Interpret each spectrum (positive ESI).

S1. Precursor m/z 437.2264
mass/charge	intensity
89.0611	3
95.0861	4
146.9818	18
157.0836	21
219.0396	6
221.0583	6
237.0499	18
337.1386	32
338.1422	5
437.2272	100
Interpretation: C18H39NaO8P+; most likely C18H39O8P as [M+Na]+. No structure assigned. Likely class: Organic phosphoric acids and derivatives. Confidence 0.98. Retention time: 4.7 min.
Assigned peaks: 437.2272: C18H39NaO8P+ precursor; 337.1386: C12H27NaO7P+ (loss of C6H12O); 237.0499: C6H15NaO6P+; 219.0396: C6H13NaO5P+; 157.0836: C6H14NaO3+; 146.9818: C2H5NaO4P+; 95.0861: C7H11+
Candidates for C18H39O8P [M+Na]+, with the chance of each: bis(2-butoxyethyl) 2-(3-hydroxybutoxy)ethyl phosphate, CCCCOCCOP(=O)(OCCOCCCC)OCCOCCC(C)O (10%); bis(2-butoxyethyl) 2-(4-hydroxybutoxy)ethyl phosphate, CCCCOCCOP(=O)(OCCOCCCC)OCCOCCCCO (9%); none of these (81%)

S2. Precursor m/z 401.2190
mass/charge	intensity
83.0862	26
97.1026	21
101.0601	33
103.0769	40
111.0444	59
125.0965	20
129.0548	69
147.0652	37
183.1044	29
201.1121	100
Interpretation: Composition C20H33O8+; not identified further. Confidence 0.91. Retention time: 4.7 min.
Assigned peaks: 201.1121: C10H17O4+; 147.0652: C6H11O4+; 129.0548: C6H9O3+; 125.0965: C8H13O+; 111.0444: C6H7O2+; 101.0601: C5H9O2+; 83.0862: C6H11+

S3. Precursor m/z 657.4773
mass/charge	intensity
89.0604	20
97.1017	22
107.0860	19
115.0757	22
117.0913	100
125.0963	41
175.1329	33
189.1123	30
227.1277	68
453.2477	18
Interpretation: Composition C33H69O12+; not identified further. Another ion of the same compound would help confirm this. Confidence 0.95. Retention time: 4.8 min.
Assigned peaks: 227.1277: C12H19O4+; 189.1123: C9H17O4+; 175.1329: C9H19O3+; 125.0963: C8H13O+; 117.0913: C6H13O2+; 115.0757: C6H11O2+; 107.0860: C8H11+; 97.1017: C7H13+; 89.0604: C4H9O2+

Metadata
Source: Homo sapiens
Mass spectrometer: Q Exactive
Preparation in this study: Swabs extracted in solvent and analysed by LC-MS/MS on a Q Exactive.
Area: right
Material: skin swab
Title: MS Group 3 through 3
